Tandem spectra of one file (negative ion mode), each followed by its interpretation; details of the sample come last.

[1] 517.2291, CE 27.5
[57.0345:98] [C3H5O-] [58.0061:2] [59.0139:96] [C2H3O2-] [61.9884:11] [71.0138:49] [C3H3O2-] [72.9928:2] [73.0294:40] [C3H5O2-] [81.0347:1] [83.0138:12] [C4H3O2-] [85.0295:12] [C4H5O2-] [89.0244:38] [C3H5O3-] [95.0139:4] [C5H3O2-] [99.0452:15] [C5H7O2-] [101.0243:56] [C4H5O3-] [111.0088:2] [113.0244:17] [C5H5O3-] [113.0608:2] [119.0347:19] [C4H7O4-] [123.0449:8] [C7H7O2-] [125.0242:7] [C6H5O3-] [131.0351:2] [135.0458:1] [141.0560:1] [143.0348:2] [149.0455:1] [161.0249:1] [161.0458:2] [169.0471:1] [193.1232:13] [C12H17O2-] [262.1887:1] [320.2026:1] [355.1789:2] [373.1869:100] [C18H29O8- loss of C6H8O4] [415.1975:47] [C20H31O9- loss of C4H6O3] [455.2268:11] [C23H35O9- loss of CH2O3] [517.2286:34] [precursor]
Assignment: The ion is C24H37O12-. Confidence 1.00.

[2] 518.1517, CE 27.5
[59.0139:6] [C2H3O2-] [61.9882:3] [71.0136:5] [C3H3O2-] [85.0293:1] [89.0243:3] [101.0240:4] [105.0217:3] [113.0241:2] [119.0349:1] [122.0247:54] [C6H4NO2-] [123.0325:18] [C6H5NO2-•] [133.0169:14] [135.0320:2] [138.0560:100] [C7H8NO2-] [148.0405:14] [C8H6NO2-] [149.0109:4] [150.0192:5] [C7H4NO3-] [164.0357:1] [166.0508:31] [C8H8NO3-] [175.0390:1] [179.0223:12] [C8H5NO4-•] [194.0458:98] [C9H8NO4-] [518.1519:34] [precursor]
Assignment: Likely formula C21H29NO14 ([M-H]-, ion C21H28NO14-). Confidence 0.98.

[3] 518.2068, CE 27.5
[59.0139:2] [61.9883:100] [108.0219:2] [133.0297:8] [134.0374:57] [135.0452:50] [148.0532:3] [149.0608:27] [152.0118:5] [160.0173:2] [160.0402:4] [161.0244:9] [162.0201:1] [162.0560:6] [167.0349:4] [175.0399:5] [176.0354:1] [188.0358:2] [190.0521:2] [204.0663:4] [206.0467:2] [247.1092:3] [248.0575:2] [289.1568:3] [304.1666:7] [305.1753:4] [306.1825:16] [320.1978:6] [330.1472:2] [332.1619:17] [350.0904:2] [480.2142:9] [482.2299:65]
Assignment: Unassigned.

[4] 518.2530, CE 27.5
[59.0139:3] [61.9883:3] [78.9590:49] [O3P-] [96.9696:7] [H2O4P-] [150.9804:2] [152.9959:100] [C3H6O5P-] [171.0065:4] [295.2275:3] [296.2318:3] [431.2207:21] [C21H36O7P- loss of C3H5NO2] [518.2546:5] [precursor]
Assignment: [M-H]- of LPS 18:3, C24H42NO9P. Confidence 0.93.

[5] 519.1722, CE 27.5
[59.0139:23] [C2H3O2-] [71.0138:16] [C3H3O2-] [73.0292:2] [85.0294:5] [C4H5O2-] [88.9882:2] [89.0244:14] [C3H5O3-] [101.0244:14] [C4H5O3-] [102.9858:5] [113.0247:5] [C5H5O3-] [117.0346:6] [C8H5O-] [122.0250:2] [131.0353:2] [132.0217:17] [134.0375:67] [C8H6O2-•] [135.0449:5] [C8H7O2-] [138.0563:16] [149.0606:9] [C9H9O2-] [153.0194:2] [160.0166:100] [161.0237:7] [C9H5O3-] [161.0450:2] [163.0620:4] [175.0401:90] [C10H7O3-] [176.0475:10] [C10H8O3-•] [178.0272:6] [181.0719:7] [C6H13O6-] [191.0713:13] [C11H11O3-] [193.0506:59] [C10H9O4-] [207.0666:5] [C11H11O4-] [235.0611:20] [C12H11O5-] [253.0715:5] [C12H13O6-] [265.0718:2] [295.0831:8] [325.1146:4] [C12H21O10- loss of C10H10O4] [337.0933:8] [C16H17O8- loss of C6H14O6] [519.1717:72] [precursor]
Assignment: The ion is C22H31O14-. Confidence 1.00.

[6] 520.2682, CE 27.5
[61.9882:1] [78.9591:45] [O3P-] [96.9696:8] [H2O4P-] [150.9804:2] [152.9958:100] [C3H6O5P-] [171.0065:4] [C3H8O6P-] [279.2326:2] [433.2362:19] [C21H38O7P- loss of C3H5NO2] [520.2673:6] [precursor]
Assignment: Likely formula C24H44NO9P ([M-H]-, ion C24H43NO9P-). Likely class: Glycerophospholipids. Confidence 1.00.

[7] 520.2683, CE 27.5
[78.9590:68] [O3P-] [96.9694:6] [H2O4P-] [150.9802:1] [152.9958:100] [C3H6O5P-] [171.0069:2] [279.2330:3] [433.2363:31] [C21H38O7P- loss of C3H5NO2] [520.2676:5] [precursor]
Assignment: Likely formula C24H44NO9P ([M-H]-, ion C24H43NO9P-). Confidence 1.00.

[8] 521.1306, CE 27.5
[59.0138:3] [65.0397:11] [C5H5-] [67.0190:5] [C4H3O-] [71.0137:2] [85.0294:1] [91.0189:1] [109.0295:100] [C6H5O2-] [113.0241:1] [121.0297:1] [135.0090:12] [149.0245:11] [C8H5O3-] [153.0195:87] [C7H5O4-] [162.0563:1] [163.0405:1] [164.0479:10] [175.0035:11] [179.0717:1] [190.0273:34] [C10H6O4-•] [191.0352:1] [205.0509:32] [C11H9O4-] [208.0376:1] [223.0614:8] [C11H11O5-] [315.0739:2] [367.1033:17] [C17H19O9- loss of C7H6O4] [477.1419:4] [521.1301:20] [precursor]
Assignment: Likely formula C24H26O13 ([M-H]-, ion C24H25O13-). Confidence 1.00.

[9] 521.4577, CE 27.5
[241.2174:50] [C15H29O2-] [279.2329:100] [C18H31O2-]
Assignment: The ion is C33H61O4-. Confidence 0.99.

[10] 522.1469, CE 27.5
[59.0138:10] [C2H3O2-] [61.9883:73] [71.0139:6] [C3H3O2-] [78.9588:2] [85.0293:2] [89.0244:6] [C3H5O3-] [96.9599:4] [101.0244:4] [C4H5O3-] [110.9854:3] [113.0242:3] [117.0340:1] [123.0089:3] [133.0294:22] [C8H5O2-] [135.0451:9] [C8H7O2-] [135.0665:2] [145.0293:3] [146.0613:2] [153.9908:3] [161.0244:100] [C9H5O3-] [162.0566:2] [163.0398:1] [169.0142:17] [C7H5O5-] [179.0352:7] [C9H7O4-] [184.0376:8] [185.0221:4] [188.0361:1] [190.0502:1] [199.0615:6] [C9H11O5-] [325.0932:1] [459.1513:71] [460.1571:2]
Assignment: Level 4: C20H28NO15-.

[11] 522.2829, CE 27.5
[61.9882:2] [78.9590:50] [O3P-] [88.9880:2] [96.9696:6] [H2O4P-] [150.9798:2] [152.9958:100] [C3H6O5P-] [171.0066:3] [C3H8O6P-] [280.2365:2] [281.2470:2] [435.2521:22] [C21H40O7P- loss of C3H5NO2] [522.2841:8] [precursor]
Assignment: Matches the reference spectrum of LPS 18:1: C24H46NO9P, ion [M-H]-. Double-bond position and branching are not determined. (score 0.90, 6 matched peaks).

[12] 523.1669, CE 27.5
[59.0139:2] [71.0138:2] [89.0243:3] [101.0241:2] [119.0346:1] [125.0242:1] [132.0452:2] [144.0456:2] [145.0493:1] [152.9826:1] [153.9907:23] [160.0401:6] [161.0437:2] [162.0559:11] [163.0595:5] [169.0141:100] [C7H5O5-] [178.0503:1] [179.0553:2] [183.0296:2] [184.0376:50] [C8H8O5-•] [188.0354:11] [189.0383:4] [199.0612:36] [C9H11O5-] [206.0457:4] [207.0495:2] [221.0666:1] [323.0981:2] [486.1609:5] [487.1658:12] [523.1620:2] [precursor]
Assignment: Likely formula C21H32O15 ([M-H]-, ion C21H31O15-). Confidence 0.97.
Candidates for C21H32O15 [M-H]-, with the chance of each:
COc1cc(OC2OC(COC3OC(CO)C(O)C(O)C3O)C(O)C(O)C2O)c(O)c(OC)c1OC (in silico), p=14%
COc1cc(OC)c(OC2OC(COC3OC(CO)C(O)C(O)C3O)C(O)C(O)C2O)c(OC)c1O (in silico), p=3%
COc1cc(OC)c(OC2OC(COC3OC(CO)C(O)C(O)C3O)C(O)C(O)C2O)c(O)c1OC (in silico), p=3%
other, p=80%

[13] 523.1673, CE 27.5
[59.0139:6] [C2H3O2-] [61.9884:11] [71.0139:4] [C3H3O2-] [89.0244:4] [96.9600:18] [101.0244:3] [113.0248:1] [119.0350:2] [119.0502:2] [133.0293:4] [145.0294:4] [C9H5O2-] [152.9830:2] [153.9909:20] [161.0244:12] [C9H5O3-] [162.0281:6] [163.0403:2] [168.0062:2] [169.0143:100] [C7H5O5-] [183.0304:2] [184.0377:57] [C8H8O5-•] [199.0613:38] [C9H11O5-] [205.0509:2] [323.0992:2] [325.0930:1] [361.0960:3] [459.1515:3] [460.1561:9] [463.1041:2]
Assignment: The ion is C21H31O15-. Confidence 1.00.

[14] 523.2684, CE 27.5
[57.0346:2] [59.0138:8] [C2H3O2-] [61.9883:2] [78.9590:17] [O3P-] [82.0422:1] [91.1197:1] [113.0971:2] [152.9963:21] [C3H6O5P-] [154.8519:1] [170.0975:4] [171.0066:2] [171.1020:3] [183.1396:4] [195.1390:23] [C12H19O2-] [227.0334:2] [245.0443:2] [277.2177:25] [C18H29O2-] [287.9121:2] [295.2281:100] [C18H31O3-] [449.2486:2] [523.2681:66] [precursor]
Assignment: Likely formula C24H45O10P ([M-H]-, ion C24H44O10P-). Confidence 0.98.

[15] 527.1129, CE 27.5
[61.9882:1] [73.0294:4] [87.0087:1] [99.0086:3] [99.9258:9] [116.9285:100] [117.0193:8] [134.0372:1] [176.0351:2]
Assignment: Unassigned.

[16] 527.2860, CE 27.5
[55.0188:1] [57.0346:4] [C3H5O-] [59.0139:19] [C2H3O2-] [61.9881:1] [71.0138:20] [C3H3O2-] [72.9930:5] [C2HO3-] [73.0293:1] [75.0087:18] [C2H3O3-] [75.8742:1] [76.0688:1] [78.9590:1] [82.9130:1] [83.0138:1] [85.0295:25] [C4H5O2-] [87.0088:8] [C3H3O3-] [89.0243:10] [C3H5O3-] [95.0137:6] [C5H3O2-] [99.0086:13] [C4H3O3-] [103.0038:2] [113.0244:29] [C5H5O3-] [115.0037:2] [116.9289:1] [117.0190:3] [C4H5O4-] [126.8376:1] [129.0192:1] [175.0245:2] [205.0724:1] [249.0616:6] [C9H13O8-] [267.0728:5] [277.2173:67] [C18H29O2-] [278.2228:2] [445.2366:2] [509.2794:2] [527.2867:100] [precursor]
Assignment: The ion is C27H43O10-. Confidence 0.99.

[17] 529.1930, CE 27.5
[59.0139:19] [C2H3O2-] [61.9884:3] [71.0138:13] [C3H3O2-] [88.9879:8] [C2HO4-] [89.0244:6] [C3H5O3-] [101.0244:5] [C4H5O3-] [113.0248:4] [C5H5O3-] [121.0293:5] [C7H5O2-] [134.0375:5] [135.0449:6] [C8H7O2-] [149.0244:57] [C8H5O3-] [162.0558:5] [163.0401:19] [C9H7O3-] [164.0479:54] [C9H8O3-•] [165.0554:8] [C9H9O3-] [175.0038:8] [177.0551:9] [C10H9O3-] [179.0708:10] [C10H11O3-] [190.0273:39] [C10H6O4-•] [191.0350:23] [C10H7O4-] [193.0505:5] [C10H9O4-] [203.0716:3] [205.0508:31] [C11H9O4-] [206.0587:43] [C11H10O4-•] [207.0299:15] [C10H7O5-] [208.0388:9] [221.0822:43] [C12H13O4-] [223.0613:70] [C11H11O5-] [235.0250:6] [C11H7O6-] [237.0773:17] [C12H13O5-] [250.0487:16] [C12H10O6-•] [265.0718:100] [C13H13O6-] [295.0824:13] [C14H15O7-] [323.1356:18] [325.0924:16] [C15H17O8-] [529.1929:78] [precursor]
Assignment: The ion is C24H33O13-. Confidence 1.00.

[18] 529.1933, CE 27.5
[59.0139:15] [C2H3O2-] [71.0139:10] [C3H3O2-] [89.0245:5] [C3H5O3-] [101.0244:3] [121.0292:5] [C7H5O2-] [134.0374:6] [135.0453:8] [C8H7O2-] [147.0452:5] [C9H7O2-] [149.0244:54] [C8H5O3-] [163.0400:21] [C9H7O3-] [164.0480:49] [C9H8O3-•] [165.0558:8] [C9H9O3-] [173.0241:4] [175.0037:4] [177.0559:9] [C10H9O3-] [178.0632:3] [179.0348:4] [C9H7O4-] [179.0713:9] [C10H11O3-] [190.0271:22] [C10H6O4-•] [191.0352:24] [C10H7O4-] [193.0509:6] [C10H9O4-] [205.0506:22] [C11H9O4-] [206.0586:42] [C11H10O4-•] [207.0300:18] [C10H7O5-] [208.0377:12] [C10H8O5-•] [221.0822:45] [C12H13O4-] [222.0533:4] [223.0614:66] [C11H11O5-] [235.0244:8] [C11H7O6-] [237.0771:17] [C12H13O5-] [250.0482:17] [C12H10O6-•] [265.0719:100] [C13H13O6-] [295.0822:16] [C14H15O7-] [323.1343:17] [C13H23O9-] [325.0936:16] [C15H17O8-] [529.1929:76] [precursor]
Assignment: Likely formula C24H34O13 ([M-H]-, ion C24H33O13-). Confidence 0.99.

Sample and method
Organism listed for the study: Zea mays
Mass spectrometer: Q Exactive
Project: Reference metabolome of Zea mays, several tissues, redundant spectra removed
